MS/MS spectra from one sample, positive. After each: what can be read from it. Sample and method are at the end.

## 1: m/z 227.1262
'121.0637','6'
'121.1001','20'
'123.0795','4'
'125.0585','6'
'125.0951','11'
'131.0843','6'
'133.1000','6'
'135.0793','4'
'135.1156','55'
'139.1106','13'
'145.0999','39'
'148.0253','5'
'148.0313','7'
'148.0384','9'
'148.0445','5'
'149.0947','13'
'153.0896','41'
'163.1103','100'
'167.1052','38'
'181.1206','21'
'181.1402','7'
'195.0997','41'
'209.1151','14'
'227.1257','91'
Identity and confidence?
C12H19O4+; most likely C12H18O4 as [M+H]+. No structure assigned. (p = 0.89). Retention 341 s.
Fragment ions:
  121.0637 C8H9O+ (loss of C4H10O3)
  121.1001 C9H13+ (loss of C3H6O4)
  123.0795 C8H11O+ (loss of C4H8O3)
  125.0585 C7H9O2+ (loss of C5H10O2)
  125.0951 C8H13O+ (loss of C4H6O3)
  131.0843 C10H11+ (loss of C2H8O4)
  133.1000 C10H13+ (loss of C2H6O4)
  135.0793 C9H11O+ (loss of C3H8O3)
  135.1156 C10H15+ (loss of C2H4O4)
  139.1106 C9H15O+ (loss of C3H4O3)
  145.0999 C11H13+ (loss of CH6O4)
  149.0947 C10H13O+ (loss of C2H6O3)
  153.0896 C9H13O2+ (loss of C3H6O2)
  163.1103 C11H15O+ (loss of CH2O2 + H2O)
  167.1052 C10H15O2+ (loss of C2H4O2)
  181.1206 C11H17O2+ (loss of CH2O2)
  195.0997 C11H15O3+ (loss of CH4O)
  209.1151 C12H17O3+ (loss of H2O)
  227.1257 C12H19O4+ (precursor)

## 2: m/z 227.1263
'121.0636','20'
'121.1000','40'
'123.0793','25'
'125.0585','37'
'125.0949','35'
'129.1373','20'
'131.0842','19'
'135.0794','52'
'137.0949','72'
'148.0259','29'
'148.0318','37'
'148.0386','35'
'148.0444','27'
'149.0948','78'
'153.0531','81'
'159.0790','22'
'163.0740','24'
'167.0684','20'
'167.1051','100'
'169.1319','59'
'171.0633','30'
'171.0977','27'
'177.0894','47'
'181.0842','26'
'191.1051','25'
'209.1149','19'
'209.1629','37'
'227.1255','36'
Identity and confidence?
C12H19O4+; most likely C12H18O4 as [M+H]+. No structure assigned. (p = 0.96). Retention 214 s.
Fragment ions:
  121.0636 C8H9O+ (loss of C4H10O3)
  121.1000 C9H13+ (loss of C3H6O4)
  123.0793 C8H11O+ (loss of C4H8O3)
  125.0585 C7H9O2+ (loss of C5H10O2)
  125.0949 C8H13O+ (loss of C4H6O3)
  131.0842 C10H11+ (loss of C2H8O4)
  135.0794 C9H11O+ (loss of C3H8O3)
  137.0949 C9H13O+ (loss of C3H6O3)
  149.0948 C10H13O+ (loss of C2H6O3)
  153.0531 C8H9O3+ (loss of C4H10O)
  159.0790 C11H11O+ (loss of CH8O3)
  163.0740 C10H11O2+ (loss of C2H8O2)
  167.0684 C9H11O3+ (loss of C3H8O)
  167.1051 C10H15O2+ (loss of C2H4O2)
  171.0633 C8H11O4+ (loss of C4H8)
  177.0894 C11H13O2+ (loss of CH6O2)
  181.0842 C10H13O3+ (loss of C2H6O)
  191.1051 C12H15O2+ (loss of 2 H2O)
  209.1149 C12H17O3+ (loss of H2O)
  227.1255 C12H19O4+ (precursor)

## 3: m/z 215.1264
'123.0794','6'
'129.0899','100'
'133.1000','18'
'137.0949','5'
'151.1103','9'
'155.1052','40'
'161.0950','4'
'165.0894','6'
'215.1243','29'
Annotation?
Composition C11H19O4+; not identified further. (p = 1.00). Retention 305 s.
Fragment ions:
  123.0794 C8H11O+ (loss of C3H8O3)
  129.0899 C7H13O2+ (loss of C4H6O2)
  133.1000 C10H13+ (loss of CH6O4)
  137.0949 C9H13O+ (loss of C2H6O3)
  151.1103 C10H15O+ (loss of CH2O2 + H2O)
  155.1052 C9H15O2+ (loss of C2H4O2)
  161.0950 C11H13O+ (loss of 3 H2O)
  165.0894 C10H13O2+ (loss of CH6O2)
  215.1243 C11H19O4+ (precursor)

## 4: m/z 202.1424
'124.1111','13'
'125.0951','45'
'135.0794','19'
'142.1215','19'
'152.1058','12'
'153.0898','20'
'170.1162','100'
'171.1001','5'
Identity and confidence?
Composition C10H20NO3+; not identified further. Likely class: Fatty Acyls. (p = 1.00). Retention 284 s.
Fragment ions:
  124.1111 C8H14N+ (loss of C2H6O3)
  125.0951 C8H13O+ (loss of C2H7NO2)
  135.0794 C9H11O+ (loss of CH9NO2)
  142.1215 C8H16NO+ (loss of C2H4O2)
  152.1058 C9H14NO+ (loss of CH6O2)
  153.0898 C9H13O2+ (loss of CH7NO)
  170.1162 C9H16NO2+ (loss of CH4O)
  171.1001 C9H15O3+ (loss of CH5N)

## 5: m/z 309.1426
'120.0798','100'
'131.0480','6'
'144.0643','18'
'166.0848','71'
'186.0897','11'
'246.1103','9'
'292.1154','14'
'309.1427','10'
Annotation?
C15H21N2O5+; most likely C15H20N2O5 as [M+H]+. No structure assigned. Likely class: Carboxylic acids and derivatives. (p = 0.99). Retention 182 s.
Fragment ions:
  120.0798 C8H10N+ (loss of C7H11NO5)
  131.0480 C9H7O+ (loss of C6H14N2O4)
  144.0643 C6H10NO3+ (loss of C9H11NO2)
  166.0848 C9H12NO2+ (loss of C6H9NO3)
  186.0897 C12H12NO+ (loss of C3H9NO4)
  246.1103 C14H16NO3+ (loss of CH5NO2)
  292.1154 C15H18NO5+ (loss of NH3)
  309.1427 C15H21N2O5+ (precursor)
Candidates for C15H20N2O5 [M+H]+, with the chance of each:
  COC(=O)C(N)CCC(=O)NC(Cc1ccccc1)C(=O)O (in silico), p=0.16
  none of these, p=0.84

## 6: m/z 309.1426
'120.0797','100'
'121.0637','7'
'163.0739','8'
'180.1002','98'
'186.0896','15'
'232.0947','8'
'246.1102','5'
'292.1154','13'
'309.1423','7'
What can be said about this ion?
C15H21N2O5+; most likely C15H20N2O5 as [M+H]+. No structure assigned. (p = 1.00). Retention 207 s.
Fragment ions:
  120.0797 C8H10N+ (loss of C7H11NO5)
  121.0637 C8H9O+ (loss of C7H12N2O4)
  163.0739 C10H11O2+ (loss of C5H10N2O3)
  180.1002 C10H14NO2+ (loss of C5H7NO3)
  186.0896 C12H12NO+ (loss of C3H9NO4)
  232.0947 C13H14NO3+ (loss of C2H7NO2)
  246.1102 C14H16NO3+ (loss of CH5NO2)
  292.1154 C15H18NO5+ (loss of NH3)
  309.1423 C15H21N2O5+ (precursor)
Candidates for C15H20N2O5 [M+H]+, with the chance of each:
  COC(=O)C(Cc1ccccc1)NC(=O)CCC(N)C(=O)O (in silico), p=0.23
  none of these, p=0.77

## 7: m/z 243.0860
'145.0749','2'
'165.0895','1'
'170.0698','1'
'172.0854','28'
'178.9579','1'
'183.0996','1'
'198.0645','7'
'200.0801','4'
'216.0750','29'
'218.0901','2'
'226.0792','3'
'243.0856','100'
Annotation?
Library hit: lumichrome; C12H10N4O2; [M+H]+; Cc1cc2nc3nc(O)nc(O)c3nc2cc1C. Retention 264 s.
Fragment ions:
  145.0749 C9H9N2+ (loss of C3H2N2O2)
  170.0698 C10H8N3+ (loss of C2H3NO2)
  172.0854 C10H10N3+ (loss of C2HNO2)
  198.0645 C11H8N3O+ (loss of CH3NO)
  200.0801 C11H10N3O+ (loss of HNCO)
  216.0750 C11H10N3O2+ (loss of HCN)
  243.0856 C12H11N4O2+ (precursor)

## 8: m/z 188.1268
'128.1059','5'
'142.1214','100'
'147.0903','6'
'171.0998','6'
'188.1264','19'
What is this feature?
C9H18NO3+; most likely C9H17NO3 as [M+H]+. No structure assigned. (p = 0.99). Retention 173 s.
Fragment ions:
  128.1059 C7H14NO+ (loss of C2H4O2)
  142.1214 C8H16NO+ (loss of CH2O2)
  171.0998 C9H15O3+ (loss of NH3)
  188.1264 C9H18NO3+ (precursor)

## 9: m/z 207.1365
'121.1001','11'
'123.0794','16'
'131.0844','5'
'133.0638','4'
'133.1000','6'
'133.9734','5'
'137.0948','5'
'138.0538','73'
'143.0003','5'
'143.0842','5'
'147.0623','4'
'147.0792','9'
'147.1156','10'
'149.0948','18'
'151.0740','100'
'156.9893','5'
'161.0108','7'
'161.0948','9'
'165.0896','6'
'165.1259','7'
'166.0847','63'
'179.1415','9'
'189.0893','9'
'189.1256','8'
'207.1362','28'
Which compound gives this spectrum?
Composition C13H19O2+; not identified further. Another ion of the same compound would help confirm this. (p = 0.98). Retention 254 s.
Fragment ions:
  121.1001 C9H13+ (loss of C4H6O2)
  123.0794 C8H11O+ (loss of C5H8O)
  131.0844 C10H11+ (loss of C3H8O2)
  133.0638 C9H9O+ (loss of C4H10O)
  133.1000 C10H13+ (loss of C3H6O2)
  137.0948 C9H13O+ (loss of C4H6O)
  143.0842 C11H11+ (loss of C2H8O2)
  147.0792 C10H11O+ (loss of C3H8O)
  147.1156 C11H15+ (loss of C2H4O2)
  149.0948 C10H13O+ (loss of C3H6O)
  151.0740 C9H11O2+ (loss of C4H8)
  161.0948 C11H13O+ (loss of C2H6O)
  165.0896 C10H13O2+ (loss of C3H6)
  165.1259 C11H17O+ (loss of C2H2O)
  179.1415 C12H19O+ (loss of CO)
  189.1256 C13H17O+ (loss of H2O)
  207.1362 C13H19O2+ (precursor)

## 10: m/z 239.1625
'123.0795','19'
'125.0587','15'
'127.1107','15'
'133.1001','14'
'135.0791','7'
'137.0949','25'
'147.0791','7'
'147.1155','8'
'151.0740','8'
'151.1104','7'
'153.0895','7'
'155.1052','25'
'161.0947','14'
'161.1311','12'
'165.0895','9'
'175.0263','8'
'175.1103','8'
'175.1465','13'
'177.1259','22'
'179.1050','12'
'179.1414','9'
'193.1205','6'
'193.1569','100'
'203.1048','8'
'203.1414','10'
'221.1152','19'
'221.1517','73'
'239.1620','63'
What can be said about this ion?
Composition C14H23O3+; not identified further. (p = 1.00). Retention 311 s.
Fragment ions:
  123.0795 C8H11O+ (loss of C6H12O2)
  125.0587 C7H9O2+ (loss of C7H14O)
  127.1107 C8H15O+ (loss of C6H8O2)
  133.1001 C10H13+ (loss of C4H10O3)
  135.0791 C9H11O+ (loss of C5H12O2)
  137.0949 C9H13O+ (loss of C5H10O2)
  147.1155 C11H15+ (loss of C3H8O3)
  151.0740 C9H11O2+ (loss of C5H12O)
  151.1104 C10H15O+ (loss of C4H8O2)
  153.0895 C9H13O2+ (loss of C5H10O)
  155.1052 C9H15O2+ (loss of C5H8O)
  161.0947 C11H13O+ (loss of C3H10O2)
  161.1311 C12H17+ (loss of C2H6O3)
  165.0895 C10H13O2+ (loss of C4H10O)
  175.1103 C12H15O+ (loss of C2H8O2)
  175.1465 C13H19+ (loss of CH2O2 + H2O)
  177.1259 C12H17O+ (loss of C2H6O2)
  179.1050 C11H15O2+ (loss of C3H8O)
  179.1414 C12H19O+ (loss of C2H4O2)
  193.1205 C12H17O2+ (loss of C2H6O)
  193.1569 C13H21O+ (loss of CH2O2)
  203.1414 C14H19O+ (loss of 2 H2O)
  221.1517 C14H21O2+ (loss of H2O)
  239.1620 C14H23O3+ (precursor)

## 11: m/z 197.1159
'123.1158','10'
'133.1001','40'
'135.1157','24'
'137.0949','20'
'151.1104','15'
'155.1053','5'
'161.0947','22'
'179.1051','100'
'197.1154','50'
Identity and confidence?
Tentative: Loliolide (C11H16O3, [M+H]+), OC1CC(C)(C)C2=CC(=O)OC2(C)C1, or a close isomer. Class: Organoheterocyclic compounds > Benzofurans. Retention 271 s.
Fragment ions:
  123.1158 C9H15+ (loss of C2H2O3)
  133.1001 C10H13+ (loss of CH2O2 + H2O)
  135.1157 C10H15+ (loss of CH2O3)
  137.0949 C9H13O+ (loss of C2H4O2)
  151.1104 C10H15O+ (loss of CH2O2)
  161.0947 C11H13O+ (loss of 2 H2O)
  179.1051 C11H15O2+ (loss of H2O)
  197.1154 C11H17O3+ (precursor)

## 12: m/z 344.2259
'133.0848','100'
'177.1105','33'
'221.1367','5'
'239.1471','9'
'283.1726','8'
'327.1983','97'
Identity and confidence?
C14H30O8, seen as [M+NH4]+; assigned to heptaethylene glycol, OCCOCCOCCOCCOCCOCCOCCO. Likely class: Organooxygen compounds. (p = 0.99). Retention 155 s.
Fragment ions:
  133.0848 C6H13O3+ from *CCOCCOCCO
  177.1105 C8H17O4+ from *CCOCCOCCOCCO
  239.1471 C10H23O6+ from *OCCOCCOCCOCCOCCO
  283.1726 C12H27O7+ from *OCCOCCOCCOCCOCCOCCO
  327.1983 C14H31O8+ (loss of NH3)
Candidates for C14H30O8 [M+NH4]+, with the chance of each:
  heptaethylene glycol, OCCOCCOCCOCCOCCOCCOCCO, p=0.99
  none of these, p=0.01

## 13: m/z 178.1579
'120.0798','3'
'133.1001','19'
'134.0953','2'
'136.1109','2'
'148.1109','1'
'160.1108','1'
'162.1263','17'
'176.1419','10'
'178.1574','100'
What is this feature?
C12H20N+; most likely C12H19N as [M+H]+. No structure assigned. Likely class: Benzene and substituted derivatives. (p = 0.98). Retention 42 s.
Fragment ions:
  120.0798 C8H10N+ (loss of C4H10)
  133.1001 C10H13+ (loss of C2H7N)
  134.0953 C9H12N+ (loss of C3H8)
  136.1109 C9H14N+ (loss of C3H6)
  148.1109 C10H14N+ (loss of C2H6)
  162.1263 C11H16N+ (loss of CH4)
  178.1574 C12H20N+ (precursor)
Candidates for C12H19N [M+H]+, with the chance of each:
  2,6-Diisopropylaniline, CC(C)c1cccc(C(C)C)c1N, p=0.31
  none of these, p=0.69

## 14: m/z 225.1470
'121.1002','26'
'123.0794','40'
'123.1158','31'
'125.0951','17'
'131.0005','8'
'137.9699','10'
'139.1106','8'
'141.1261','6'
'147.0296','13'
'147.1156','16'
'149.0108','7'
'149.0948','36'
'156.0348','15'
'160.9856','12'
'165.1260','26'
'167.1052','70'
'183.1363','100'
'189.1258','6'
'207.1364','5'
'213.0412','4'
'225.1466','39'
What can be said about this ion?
C13H21O3+; most likely C13H20O3 as [M+H]+. No structure assigned. (p = 0.97). Retention 181 s.
Fragment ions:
  121.1002 C9H13+ (loss of C4H8O3)
  123.0794 C8H11O+ (loss of C5H10O2)
  123.1158 C9H15+ (loss of C4H6O3)
  125.0951 C8H13O+ (loss of C5H8O2)
  139.1106 C9H15O+ (loss of C4H6O2)
  141.1261 C9H17O+ (loss of C4H4O2)
  147.1156 C11H15+ (loss of C2H6O3)
  149.0948 C10H13O+ (loss of C3H8O2)
  165.1260 C11H17O+ (loss of C2H4O2)
  167.1052 C10H15O2+ (loss of C3H6O)
  183.1363 C11H19O2+ (loss of C2H2O)
  189.1258 C13H17O+ (loss of 2 H2O)
  207.1364 C13H19O2+ (loss of H2O)
  225.1466 C13H21O3+ (precursor)

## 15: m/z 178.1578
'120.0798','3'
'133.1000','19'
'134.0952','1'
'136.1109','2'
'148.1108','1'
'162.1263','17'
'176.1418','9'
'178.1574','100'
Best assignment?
C12H20N+; most likely C12H19N as [M+H]+. No structure assigned. Likely class: Benzene and substituted derivatives. (p = 0.98). Retention 22 s.
Fragment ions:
  120.0798 C8H10N+ (loss of C4H10)
  133.1000 C10H13+ (loss of C2H7N)
  134.0952 C9H12N+ (loss of C3H8)
  136.1109 C9H14N+ (loss of C3H6)
  148.1108 C10H14N+ (loss of C2H6)
  162.1263 C11H16N+ (loss of CH4)
  178.1574 C12H20N+ (precursor)
Candidates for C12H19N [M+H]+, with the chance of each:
  2,6-Diisopropylaniline, CC(C)c1cccc(C(C)C)c1N, p=0.31
  none of these, p=0.69

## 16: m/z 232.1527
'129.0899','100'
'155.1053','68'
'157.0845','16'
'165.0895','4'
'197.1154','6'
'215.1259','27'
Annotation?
Composition C11H22NO4+; not identified further. (p = 1.00). Retention 304 s.
Fragment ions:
  129.0899 C7H13O2+ (loss of C4H9NO2)
  155.1053 C9H15O2+ (loss of C2H7NO2)
  157.0845 C8H13O3+ (loss of C3H9NO)
  165.0895 C10H13O2+ (loss of CH9NO2)
  197.1154 C11H17O3+ (loss of H2O + NH3)
  215.1259 C11H19O4+ (loss of NH3)

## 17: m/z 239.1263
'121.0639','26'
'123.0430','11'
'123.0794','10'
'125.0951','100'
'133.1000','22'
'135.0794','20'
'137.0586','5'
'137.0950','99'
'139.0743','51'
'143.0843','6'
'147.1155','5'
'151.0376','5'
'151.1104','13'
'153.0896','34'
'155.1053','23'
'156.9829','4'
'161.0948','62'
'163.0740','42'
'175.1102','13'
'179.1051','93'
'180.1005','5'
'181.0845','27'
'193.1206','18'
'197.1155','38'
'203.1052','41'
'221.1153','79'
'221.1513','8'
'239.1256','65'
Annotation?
C13H19O4+; most likely C13H18O4 as [M+H]+. No structure assigned. (p = 0.91). Retention 317 s.
Fragment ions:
  121.0639 C8H9O+ (loss of C5H10O3)
  123.0430 C7H7O2+ (loss of C6H12O2)
  123.0794 C8H11O+ (loss of C5H8O3)
  125.0951 C8H13O+ (loss of C5H6O3)
  133.1000 C10H13+ (loss of C3H6O4)
  135.0794 C9H11O+ (loss of C4H8O3)
  137.0586 C8H9O2+ (loss of C5H10O2)
  137.0950 C9H13O+ (loss of C4H6O3)
  139.0743 C8H11O2+ (loss of C5H8O2)
  143.0843 C11H11+ (loss of C2H8O4)
  147.1155 C11H15+ (loss of C2H4O4)
  151.0376 C8H7O3+ (loss of C5H12O)
  151.1104 C10H15O+ (loss of C3H4O3)
  153.0896 C9H13O2+ (loss of C4H6O2)
  155.1053 C9H15O2+ (loss of C4H4O2)
  161.0948 C11H13O+ (loss of C2H6O3)
  163.0740 C10H11O2+ (loss of C3H8O2)
  175.1102 C12H15O+ (loss of CH2O2 + H2O)
  179.1051 C11H15O2+ (loss of C2H4O2)
  181.0845 C10H13O3+ (loss of C3H6O)
  193.1206 C12H17O2+ (loss of CH2O2)
  197.1155 C11H17O3+ (loss of C2H2O)
  203.1052 C13H15O2+ (loss of 2 H2O)
  221.1153 C13H17O3+ (loss of H2O)
  239.1256 C13H19O4+ (precursor)

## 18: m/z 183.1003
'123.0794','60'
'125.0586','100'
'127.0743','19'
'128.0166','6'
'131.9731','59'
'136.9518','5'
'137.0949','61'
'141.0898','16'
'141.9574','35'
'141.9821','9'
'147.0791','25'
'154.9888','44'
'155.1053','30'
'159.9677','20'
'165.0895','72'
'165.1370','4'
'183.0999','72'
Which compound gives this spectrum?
Composition C10H15O3+; not identified further. (p = 1.00). Retention 160 s.
Fragment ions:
  123.0794 C8H11O+ (loss of C2H4O2)
  125.0586 C7H9O2+ (loss of C3H6O)
  127.0743 C7H11O2+ (loss of C3H4O)
  137.0949 C9H13O+ (loss of CH2O2)
  141.0898 C8H13O2+ (loss of C2H2O)
  147.0791 C10H11O+ (loss of 2 H2O)
  155.1053 C9H15O2+ (loss of CO)
  165.0895 C10H13O2+ (loss of H2O)
  183.0999 C10H15O3+ (precursor)

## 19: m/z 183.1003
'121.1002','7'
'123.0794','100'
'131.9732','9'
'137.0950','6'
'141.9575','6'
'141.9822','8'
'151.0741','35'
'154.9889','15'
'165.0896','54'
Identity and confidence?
Composition C10H15O3+; not identified further. (p = 1.00). Retention 295 s.
Fragment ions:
  121.1002 C9H13+ (loss of CH2O3)
  123.0794 C8H11O+ (loss of C2H4O2)
  137.0950 C9H13O+ (loss of CH2O2)
  151.0741 C9H11O2+ (loss of CH4O)
  165.0896 C10H13O2+ (loss of H2O)

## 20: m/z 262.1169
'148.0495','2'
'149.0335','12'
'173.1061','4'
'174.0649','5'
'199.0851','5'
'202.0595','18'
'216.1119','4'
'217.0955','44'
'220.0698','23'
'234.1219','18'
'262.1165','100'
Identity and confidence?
C13H15N3O3, seen as [M+H]+. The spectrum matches Imazapyr, CC(C)C1(C)N=C(c2ncccc2C(=O)O)NC1=O (MSI level 2). Retention 192 s.
Fragment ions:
  148.0495 C7H6N3O+ (loss of C6H10O2)
  149.0335 C7H5N2O2+ (loss of C6H11NO)
  173.1061 C11H13N2+ (loss of C2H3NO3)
  174.0649 C9H8N3O+ (loss of C4H8O2)
  199.0851 C12H11N2O+ (loss of CH5NO2)
  202.0595 C10H8N3O2+ (loss of C3H8O)
  216.1119 C12H14N3O+ (loss of CH2O2)
  217.0955 C12H13N2O2+ (loss of CH3NO)
  220.0698 C10H10N3O3+ (loss of C3H6)
  234.1219 C12H16N3O2+ (loss of CO)
  262.1165 C13H16N3O3+ (precursor)

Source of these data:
Listed for the study as a whole: Synechococcus, environmental samples
Mass spectrometer: Orbitrap Fusion
Preparation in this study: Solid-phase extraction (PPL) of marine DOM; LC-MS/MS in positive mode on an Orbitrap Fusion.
Run details: method: positive mode MS2, Orbitrap Fusion; material: algal extract
Study: DOM Interlab-LCMS 2021 - lab20
